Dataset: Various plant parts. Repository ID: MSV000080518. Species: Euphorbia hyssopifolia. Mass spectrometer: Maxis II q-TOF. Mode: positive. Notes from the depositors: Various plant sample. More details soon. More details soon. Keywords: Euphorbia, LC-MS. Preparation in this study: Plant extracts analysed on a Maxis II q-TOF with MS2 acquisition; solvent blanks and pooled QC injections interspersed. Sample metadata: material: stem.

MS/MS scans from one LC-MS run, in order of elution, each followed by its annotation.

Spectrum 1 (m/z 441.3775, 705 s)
(441.3722,1.00) [precursor] (424.3641,0.04) (423.3618,0.11) [C30H47O+] (413.3782,0.03) [C29H49O+] (405.3495,0.02) [C30H45+] (395.3660,0.02) [C29H47+] (223.1693,0.02) [C14H23O2+] (221.1546,0.02) [C14H21O2+] (219.2107,0.02) [C16H27+] (207.1732,0.02) [C14H23O+] (207.1372,0.02) [C13H19O2+] (205.1952,0.02) [C15H25+] (205.1583,0.02) [C14H21O+] (203.1422,0.02) [C14H19O+] (191.1796,0.03) [C14H23+] (191.1416,0.03) [C13H19O+] (189.1627,0.02) [C14H21+] (175.1474,0.03) [C13H19+] (173.1324,0.03) [C13H17+] (165.1263,0.02) [C11H17O+] (163.1479,0.02) [C12H19+] (161.1330,0.05) [C12H17+] (149.1320,0.03) (147.1173,0.03) (135.1161,0.02) [C10H15+] (123.1176,0.02) (109.1020,0.03) [C8H13+] (95.0862,0.02) [C7H11+]
Result: Ion formula C30H49O2+; adduct and structure open. Class: Prenol lipids.

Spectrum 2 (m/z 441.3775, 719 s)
(441.3717,1.00) [precursor] (439.3573,0.02) (425.3439,0.02) [C29H45O2+] (424.3680,0.02) (423.3613,0.07) [C30H47O+] (397.3524,0.02) (379.3212,0.03) (236.1723,0.06) (235.1694,0.36) [C15H23O2+] (221.1523,0.06) [C14H21O2+] (217.1938,0.04) [C16H25+] (215.1788,0.02) [C16H23+] (205.1954,0.02) [C15H25+] (205.1607,0.01) [C14H21O+] (191.1788,0.02) [C14H23+] (189.1634,0.07) [C14H21+] (179.1444,0.02) [C12H19O+] (175.1460,0.02) (149.1321,0.04) (147.1189,0.03) (137.1308,0.02) [C10H17+] (135.1164,0.03) [C10H15+] (133.1025,0.03) [C10H13+] (123.1178,0.02) (121.1000,0.03) (109.1021,0.02) [C8H13+] (107.0862,0.02) [C8H11+] (95.0856,0.03) [C7H11+]
Result: C30H49O2+; most likely C30H48O2 as [M+H]+. No structure assigned.

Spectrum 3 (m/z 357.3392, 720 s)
(340.3416,0.09) (321.2423,0.05) (297.3104,0.05) (296.2899,0.05) (227.1677,0.09) (211.1330,0.05) (209.2264,0.04) [C15H29+] (195.2132,0.05) (183.2107,0.05) [C13H27+] (175.1118,0.06) (167.1803,0.11) [C12H23+] (141.1615,0.10) (139.1500,0.17) [C10H19+] (135.0853,0.05) (126.1356,0.05) (125.1305,0.31) (113.1065,0.05) (111.1163,0.79) [C8H15+] (109.0983,0.05) (100.0717,0.10) (98.1024,0.10) (97.1024,1.00) [C7H13+] (95.0864,0.06) [C7H11+] (85.1004,0.24) [C6H13+] (83.1008,0.07) (83.0868,0.19) [C6H11+] (81.0652,0.05) (76.0775,0.04)
Result: C22H45O3+; most likely C22H44O3 as [M+H]+. No structure assigned.

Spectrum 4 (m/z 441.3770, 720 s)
(441.3731,1.00) [precursor] (439.3542,0.03) (423.3613,0.06) [C30H47O+] (405.3525,0.02) [C30H45+] (397.3441,0.04) [C28H45O+] (379.3306,0.03) (257.2260,0.02) [C19H29+] (236.1741,0.07) (235.1702,0.39) [C15H23O2+] (217.1955,0.04) [C16H25+] (215.1784,0.02) [C16H23+] (191.1795,0.04) [C14H23+] (189.1644,0.08) [C14H21+] (179.1444,0.02) [C12H19O+] (175.1492,0.02) [C13H19+] (163.1483,0.02) [C12H19+] (161.1329,0.03) [C12H17+] (149.1319,0.04) (147.1157,0.03) (137.1319,0.02) [C10H17+] (135.1167,0.03) [C10H15+] (133.1022,0.03) [C10H13+] (123.1162,0.03) (121.1023,0.03) (119.0849,0.02) [C9H11+] (109.1018,0.05) [C8H13+] (107.0863,0.02) [C8H11+] (95.0857,0.02) [C7H11+]
Result: C30H49O2+; most likely C30H48O2 as [M+H]+. No structure assigned. Class: Prenol lipids.

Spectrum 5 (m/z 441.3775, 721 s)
(441.3732,1.00) [precursor] (439.3558,0.03) (424.3648,0.03) (423.3602,0.08) [C30H47O+] (405.3517,0.03) [C30H45+] (397.3468,0.05) [C28H45O+] (379.3352,0.04) [C28H43+] (273.2213,0.02) [C19H29O+] (236.1728,0.06) (235.1690,0.40) [C15H23O2+] (217.1957,0.05) [C16H25+] (215.1803,0.02) [C16H23+] (191.1795,0.04) [C14H23+] (189.1640,0.10) [C14H21+] (179.1434,0.02) [C12H19O+] (175.1478,0.03) [C13H19+] (163.1484,0.03) [C12H19+] (161.1328,0.04) [C12H17+] (149.1317,0.05) (147.1181,0.03) (137.1343,0.03) [C10H17+] (135.1184,0.04) [C10H15+] (133.1016,0.03) [C10H13+] (123.1172,0.03) (121.1017,0.03) (119.0850,0.02) [C9H11+] (109.1010,0.04) [C8H13+] (95.0855,0.04) [C7H11+]
Result: C30H49O2+; most likely C30H48O2 as [M+H]+. No structure assigned. Class: Prenol lipids.

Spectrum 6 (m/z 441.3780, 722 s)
(441.3734,1.00) [precursor] (424.3638,0.03) (423.3612,0.10) [C30H47O+] (405.3509,0.03) [C30H45+] (397.3459,0.06) [C28H45O+] (379.3330,0.03) [C28H43+] (273.2212,0.03) [C19H29O+] (269.2270,0.02) [C20H29+] (257.2274,0.04) [C19H29+] (236.1734,0.05) (235.1693,0.38) [C15H23O2+] (217.1953,0.05) [C16H25+] (191.1788,0.05) [C14H23+] (189.1641,0.10) [C14H21+] (179.1425,0.03) [C12H19O+] (175.1488,0.03) [C13H19+] (163.1476,0.03) [C12H19+] (161.1327,0.04) [C12H17+] (149.1322,0.06) (147.1164,0.03) (137.1333,0.03) [C10H17+] (135.1171,0.03) [C10H15+] (133.1007,0.04) [C10H13+] (123.1168,0.03) (121.1009,0.04) (109.1014,0.05) [C8H13+] (107.0854,0.03) [C8H11+] (95.0863,0.03) [C7H11+]
Result: C30H49O2+; most likely C30H48O2 as [M+H]+. No structure assigned. Class: Prenol lipids.

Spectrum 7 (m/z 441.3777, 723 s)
(441.3731,1.00) [precursor] (424.3660,0.03) (423.3614,0.10) [C30H47O+] (405.3521,0.03) [C30H45+] (397.3473,0.07) [C28H45O+] (379.3343,0.04) [C28H43+] (273.2215,0.03) [C19H29O+] (257.2263,0.03) [C19H29+] (236.1735,0.06) (235.1695,0.35) [C15H23O2+] (217.1958,0.06) [C16H25+] (215.1792,0.03) [C16H23+] (191.1797,0.05) [C14H23+] (189.1640,0.12) [C14H21+] (179.1437,0.03) [C12H19O+] (175.1468,0.04) [C13H19+] (163.1478,0.03) [C12H19+] (161.1337,0.05) [C12H17+] (149.1329,0.06) (147.1172,0.04) (137.1320,0.04) [C10H17+] (135.1175,0.05) [C10H15+] (133.1015,0.03) [C10H13+] (123.1169,0.03) (121.1012,0.03) (109.1019,0.05) [C8H13+] (107.0857,0.03) [C8H11+] (95.0866,0.03) [C7H11+]
Result: C30H49O2+; most likely C30H48O2 as [M+H]+. No structure assigned. Class: Prenol lipids.

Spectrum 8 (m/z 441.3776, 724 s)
(441.3739,1.00) [precursor] (424.3662,0.04) (423.3629,0.11) [C30H47O+] (405.3525,0.03) [C30H45+] (397.3453,0.08) [C28H45O+] (379.3368,0.04) [C28H43+] (273.2213,0.03) [C19H29O+] (257.2258,0.03) [C19H29+] (236.1730,0.06) (235.1703,0.34) [C15H23O2+] (217.1954,0.06) [C16H25+] (215.1796,0.03) [C16H23+] (191.1799,0.05) [C14H23+] (189.1647,0.11) [C14H21+] (179.1432,0.05) [C12H19O+] (175.1483,0.04) [C13H19+] (163.1483,0.04) [C12H19+] (161.1327,0.04) [C12H17+] (149.1325,0.07) (147.1176,0.03) (137.1327,0.04) [C10H17+] (135.1174,0.05) [C10H15+] (133.1013,0.04) [C10H13+] (123.1177,0.03) (121.1017,0.04) (109.1016,0.06) [C8H13+] (107.0858,0.03) [C8H11+] (95.0859,0.04) [C7H11+]
Result: C30H49O2+; most likely C30H48O2 as [M+H]+. No structure assigned. Class: Prenol lipids.

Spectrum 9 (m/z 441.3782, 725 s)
(441.3735,1.00) [precursor] (424.3668,0.04) (423.3622,0.10) [C30H47O+] (405.3518,0.03) [C30H45+] (397.3465,0.08) [C28H45O+] (379.3351,0.05) [C28H43+] (273.2214,0.03) [C19H29O+] (257.2259,0.04) [C19H29+] (236.1729,0.05) (235.1701,0.33) [C15H23O2+] (217.1948,0.06) [C16H25+] (215.1792,0.03) [C16H23+] (191.1798,0.05) [C14H23+] (189.1642,0.11) [C14H21+] (179.1436,0.04) [C12H19O+] (175.1482,0.03) [C13H19+] (163.1478,0.03) [C12H19+] (161.1335,0.05) [C12H17+] (149.1328,0.07) (147.1174,0.04) (137.1331,0.04) [C10H17+] (135.1172,0.06) [C10H15+] (133.1012,0.04) [C10H13+] (123.1174,0.03) (121.1020,0.03) (109.1016,0.05) [C8H13+] (107.0858,0.03) [C8H11+] (95.0862,0.03) [C7H11+]
Result: C30H49O2+; most likely C30H48O2 as [M+H]+. No structure assigned. Class: Prenol lipids.

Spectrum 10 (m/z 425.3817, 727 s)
(425.3774,1.00) [precursor] (423.3627,0.21) (409.3526,0.15) (408.3709,0.12) (407.3654,0.23) [C30H47+] (327.2683,0.11) [C23H35O+] (313.2501,0.10) [C22H33O+] (271.2422,0.10) [C20H31+] (269.2299,0.09) (245.1889,0.25) [C17H25O+] (233.1888,0.20) [C16H25O+] (229.1917,0.08) (227.1803,0.10) [C17H23+] (215.1788,0.16) [C16H23+] (207.1765,0.07) [C14H23O+] (205.1954,0.13) [C15H25+] (203.1805,0.11) [C15H23+] (201.1617,0.13) [C15H21+] (191.1803,0.13) [C14H23+] (189.1630,0.11) [C14H21+] (187.1491,0.08) [C14H19+] (161.1325,0.11) [C12H17+] (149.1328,0.09) (137.1330,0.12) [C10H17+] (135.1176,0.09) [C10H15+] (123.1164,0.13) (109.1002,0.16) [C8H13+] (95.0865,0.11) [C7H11+]
Result: Best ion formula, uncertain: C30H49O+.

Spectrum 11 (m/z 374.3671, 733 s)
(358.3391,0.22) (357.3347,1.00) [C22H45O3+] (357.2957,0.09) (341.3055,0.07) (339.3263,0.08) [C22H43O2+] (315.3256,0.05) [C20H43O2+] (297.3174,0.20) [C20H41O+] (279.3069,0.08) [C20H39+] (223.2423,0.07) (209.2263,0.07) (195.2139,0.10) (181.1950,0.11) [C13H25+] (169.1956,0.05) [C12H25+] (167.1798,0.05) [C12H23+] (153.1630,0.15) [C11H21+] (139.1485,0.24) [C10H19+] (127.1541,0.06) (125.1308,0.42) [C9H17+] (113.1319,0.09) [C8H17+] (112.1208,0.07) (111.1169,0.75) [C8H15+] (99.1158,0.11) [C7H15+] (98.1048,0.08) (97.1013,0.83) [C7H13+] (95.0850,0.05) [C7H11+] (85.1010,0.20) [C6H13+] (83.0867,0.45) [C6H11+] (71.0866,0.10) [C5H11+]
Result: C22H48NO3+; most likely C22H44O3 as [M+NH4]+. No structure assigned.

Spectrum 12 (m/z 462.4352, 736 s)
(444.4123,0.10) (428.3932,0.15) [C29H50NO+] (427.3943,0.36) [C30H51O+] (425.3803,0.12) (410.3847,0.29) (409.3811,1.00) [C30H49+] (259.2398,0.17) [C19H31+] (247.2047,0.09) [C17H27O+] (231.2104,0.11) [C17H27+] (219.2104,0.09) [C16H27+] (217.1963,0.11) [C16H25+] (215.1795,0.10) [C16H23+] (207.1745,0.13) [C14H23O+] (203.1796,0.15) [C15H23+] (191.1791,0.50) [C14H23+] (189.1638,0.15) [C14H21+] (177.1636,0.26) [C13H21+] (175.1474,0.11) [C13H19+] (163.1470,0.15) [C12H19+] (161.1326,0.13) [C12H17+] (149.1323,0.23) (147.0805,0.13) [C10H11O+] (137.1326,0.22) [C10H17+] (135.1163,0.22) [C10H15+] (123.1165,0.16) (121.1017,0.16) (109.1017,0.18) [C8H13+] (95.0859,0.12) [C7H11+]
Result: C30H56NO2+; most likely C30H52O2 as [M+NH4]+. No structure assigned.

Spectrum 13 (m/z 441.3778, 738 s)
(441.3724,1.00) [precursor] (424.3639,0.22) (423.3617,0.68) [C30H47O+] (405.3523,0.14) [C30H45+] (269.2267,0.18) [C20H29+] (237.1846,0.08) [C15H25O2+] (217.1939,0.11) [C16H25+] (215.1792,0.14) [C16H23+] (207.1745,0.07) [C14H23O+] (205.1950,0.11) [C15H25+] (203.1791,0.11) [C15H23+] (201.1632,0.07) [C15H21+] (191.1792,0.20) [C14H23+] (189.1640,0.18) [C14H21+] (187.1479,0.06) [C14H19+] (175.1471,0.08) [C13H19+] (163.1479,0.08) [C12H19+] (161.1321,0.09) [C12H17+] (159.1190,0.07) (149.1319,0.14) (147.1172,0.10) (137.1322,0.06) [C10H17+] (135.1172,0.10) [C10H15+] (133.1006,0.07) [C10H13+] (123.1167,0.07) (121.1013,0.09) (109.1019,0.14) [C8H13+] (95.0856,0.07) [C7H11+]
Result: Ion formula C30H49O2+; adduct and structure open.

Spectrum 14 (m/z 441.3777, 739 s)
(441.3726,1.00) [precursor] (439.3541,0.06) (439.3280,0.05) (424.3645,0.23) (423.3615,0.65) [C30H47O+] (405.3513,0.11) [C30H45+] (269.2263,0.14) [C20H29+] (237.1853,0.08) [C15H25O2+] (217.1936,0.09) [C16H25+] (215.1794,0.11) [C16H23+] (207.1732,0.07) [C14H23O+] (205.1943,0.08) [C15H25+] (203.1796,0.11) [C15H23+] (191.1792,0.15) [C14H23+] (189.1641,0.17) [C14H21+] (187.1472,0.06) [C14H19+] (177.1636,0.07) [C13H21+] (175.1477,0.07) [C13H19+] (163.1476,0.06) [C12H19+] (161.1321,0.08) [C12H17+] (159.1168,0.05) [C12H15+] (149.1317,0.07) (135.1163,0.06) [C10H15+] (133.1019,0.06) [C10H13+] (123.1161,0.06) (121.1014,0.07) (109.1018,0.08) [C8H13+] (95.0860,0.06) [C7H11+]
Result: Ion formula C30H49O2+; adduct and structure open.

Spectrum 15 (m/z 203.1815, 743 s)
(203.1795,1.00) [precursor] (175.1520,0.08) (172.0995,0.01) (169.0825,0.01) (161.1308,0.04) [C12H17+] (161.0938,0.01) (159.1143,0.01) (149.1404,0.02) (148.1197,0.03) (147.1516,0.01) (147.1158,0.20) (146.1069,0.01) (133.1004,0.05) [C10H13+] (123.1174,0.02) (121.1006,0.02) (111.1172,0.01) [C8H15+] (109.1016,0.12) [C8H13+] (108.0852,0.01) (107.0845,0.08) [C8H11+] (106.0714,0.01) (105.0678,0.04) (96.0932,0.04) (95.0865,0.11) [C7H11+] (93.0685,0.07) [C7H9+] (91.0540,0.02) [C7H7+] (87.0418,0.01) (81.0696,0.11) [C6H9+] (79.0552,0.01) [C6H7+]
Result: Ion formula C15H23+; adduct and structure open. May be an in-source fragment.

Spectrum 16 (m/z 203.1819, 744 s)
(203.1793,1.00) [precursor] (185.1176,0.01) (175.1615,0.01) (169.0851,0.01) (162.1385,0.02) (161.1311,0.08) [C12H17+] (153.0917,0.01) (148.1298,0.01) (147.1159,0.15) (146.9129,0.01) (146.1141,0.01) (135.0088,0.01) (133.1013,0.06) [C10H13+] (123.1220,0.02) (121.1005,0.02) (119.9660,0.01) (119.0862,0.03) [C9H11+] (111.1319,0.01) (109.1016,0.17) [C8H13+] (107.0874,0.05) [C8H11+] (106.0836,0.01) (105.0705,0.06) [C8H9+] (104.0603,0.01) (95.0852,0.08) [C7H11+] (94.0718,0.01) (91.0578,0.01) (82.0722,0.02) (81.0684,0.04) [C6H9+]
Result: Ion formula C15H23+; adduct and structure open.

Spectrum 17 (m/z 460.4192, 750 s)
(460.4145,0.09) [precursor] (444.3900,0.12) (443.3861,0.33) [C30H51O2+] (441.3711,0.11) (426.3792,0.27) (425.3763,1.00) [C30H49O+] (423.3641,0.09) (407.3665,0.10) [C30H47+] (259.2052,0.09) [C18H27O+] (255.1243,0.14) (247.2056,0.15) [C17H27O+] (233.1922,0.08) [C16H25O+] (229.1942,0.11) [C17H25+] (221.1878,0.09) [C15H25O+] (217.1955,0.12) [C16H25+] (205.1940,0.09) [C15H25+] (204.1850,0.07) (203.1789,0.25) [C15H23+] (191.1792,0.32) [C14H23+] (189.1631,0.07) [C14H21+] (181.0496,0.09) (173.0957,0.50) [C12H13O+] (145.1023,0.07) [C11H13+] (145.0650,0.10) [C10H9O+] (127.1120,0.08) [C8H15O+] (123.1191,0.07) (109.1011,0.14) [C8H13+] (95.0858,0.07) [C7H11+]
Result: C30H54NO2+; most likely C30H50O2 as [M+NH4]+. No structure assigned.

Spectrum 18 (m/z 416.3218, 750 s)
(274.2620,0.22) (273.2561,0.87) [C20H33+] (217.1936,0.60) [C16H25+] (204.1835,0.14) (203.1786,0.92) [C15H23+] (191.1799,0.33) [C14H23+] (189.1636,0.38) [C14H21+] (177.1644,0.36) [C13H21+] (177.1277,0.20) [C12H17O+] (175.1155,0.13) (164.1535,0.14) (163.1474,0.51) [C12H19+] (161.1321,0.39) [C12H17+] (149.1317,1.00) (147.1160,0.45) (137.1309,0.33) [C10H17+] (135.1174,0.47) [C10H15+] (133.1019,0.13) [C10H13+] (123.1174,0.50) (121.1005,0.82) (119.0864,0.23) [C9H11+] (110.1057,0.13) (109.1017,0.91) [C8H13+] (107.0863,0.41) [C8H11+] (95.0863,0.65) [C7H11+] (93.0701,0.25) [C7H9+] (83.0869,0.15) [C6H11+] (81.0700,0.32) [C6H9+]
Result: Ion formula C26H42NO3+; adduct and structure open. Class: Prenol lipids.

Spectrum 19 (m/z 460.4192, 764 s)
(443.3891,0.29) [C30H51O2+] (426.3794,0.37) (425.3764,1.00) [C30H49O+] (424.3293,0.45) (423.3239,0.84) (273.1827,0.15) (231.1379,0.27) [C15H19O2+] (217.1949,0.18) [C16H25+] (205.1935,0.15) [C15H25+] (205.1215,0.18) [C13H17O2+] (203.1803,0.33) [C15H23+] (191.1791,0.73) [C14H23+] (189.1628,0.16) [C14H21+] (173.0952,0.27) [C12H13O+] (166.0944,0.17) (165.0906,0.86) [C10H13O2+] (163.1472,0.20) [C12H19+] (161.1323,0.12) [C12H17+] (149.1318,0.28) (139.0376,0.12) (137.1318,0.31) [C10H17+] (135.1174,0.17) [C10H15+] (127.1114,0.12) [C8H15O+] (123.1170,0.17) (121.1009,0.18) (109.1010,0.25) [C8H13+] (95.0853,0.21) [C7H11+] (81.0707,0.20) [C6H9+]
Result: C30H54NO2+; most likely C30H50O2 as [M+NH4]+. No structure assigned.

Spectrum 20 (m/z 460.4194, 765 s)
(460.4129,0.10) [precursor] (443.3866,0.24) [C30H51O2+] (426.3801,0.34) (425.3771,1.00) [C30H49O+] (424.3273,0.20) (423.3228,0.33) (407.3649,0.11) [C30H47+] (235.2058,0.10) [C16H27O+] (231.1376,0.09) [C15H19O2+] (221.1894,0.11) [C15H25O+] (217.1943,0.17) [C16H25+] (205.1932,0.10) [C15H25+] (205.1215,0.09) [C13H17O2+] (203.1792,0.26) [C15H23+] (192.1827,0.10) (191.1791,0.75) [C14H23+] (189.1641,0.14) [C14H21+] (165.0907,0.35) [C10H13O2+] (163.1489,0.12) [C12H19+] (149.1323,0.13) (137.1320,0.15) [C10H17+] (135.1168,0.09) [C10H15+] (127.1112,0.12) [C8H15O+] (123.1164,0.13) (121.1008,0.10) (109.1016,0.18) [C8H13+] (95.0859,0.13) [C7H11+] (81.0701,0.11) [C6H9+]
Result: C30H54NO2+; most likely C30H50O2 as [M+NH4]+. No structure assigned.

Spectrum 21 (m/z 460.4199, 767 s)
(460.4147,0.09) [precursor] (444.3898,0.07) (443.3869,0.22) [C30H51O2+] (426.3795,0.30) (425.3766,1.00) [C30H49O+] (423.3236,0.08) (407.3668,0.11) [C30H47+] (247.2056,0.08) [C17H27O+] (235.2049,0.08) [C16H27O+] (221.1892,0.07) [C15H25O+] (217.1937,0.18) [C16H25+] (205.1957,0.07) [C15H25+] (203.1790,0.24) [C15H23+] (192.1822,0.09) (191.1793,0.61) [C14H23+] (189.1638,0.10) [C14H21+] (175.1490,0.06) [C13H19+] (165.0917,0.08) [C10H13O2+] (163.1470,0.09) [C12H19+] (161.1313,0.07) [C12H17+] (149.1322,0.09) (137.1324,0.07) [C10H17+] (135.1161,0.07) [C10H15+] (127.1113,0.10) [C8H15O+] (123.1168,0.08) (121.1011,0.08) (109.1014,0.15) [C8H13+] (95.0858,0.09) [C7H11+]
Result: C30H54NO2+; most likely C30H50O2 as [M+NH4]+. No structure assigned.

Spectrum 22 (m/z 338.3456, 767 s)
(338.3409,1.00) [precursor] (322.3144,0.07) (321.3136,0.29) [C22H41O+] (304.3062,0.04) (303.3042,0.16) [C22H39+] (240.2314,0.04) [C15H30NO+] (198.1856,0.05) [C12H24NO+] (184.1698,0.04) [C11H22NO+] (170.1519,0.04) (163.1477,0.06) [C12H19+] (156.1382,0.05) [C9H18NO+] (149.1336,0.07) (142.1228,0.06) [C8H16NO+] (135.1163,0.09) [C10H15+] (128.1065,0.06) [C7H14NO+] (125.1317,0.05) [C9H17+] (125.0964,0.04) [C8H13O+] (123.1176,0.05) (121.1001,0.06) (114.0905,0.07) [C6H12NO+] (111.1171,0.08) [C8H15+] (111.0799,0.05) [C7H11O+] (109.1012,0.07) [C8H13+] (100.0757,0.07) [C5H10NO+] (97.1009,0.12) [C7H13+] (95.0855,0.06) [C7H11+] (83.0861,0.08) [C6H11+] (81.0704,0.04) [C6H9+]
Result: C22H44NO+; most likely C22H43NO as [M+H]+. No structure assigned.
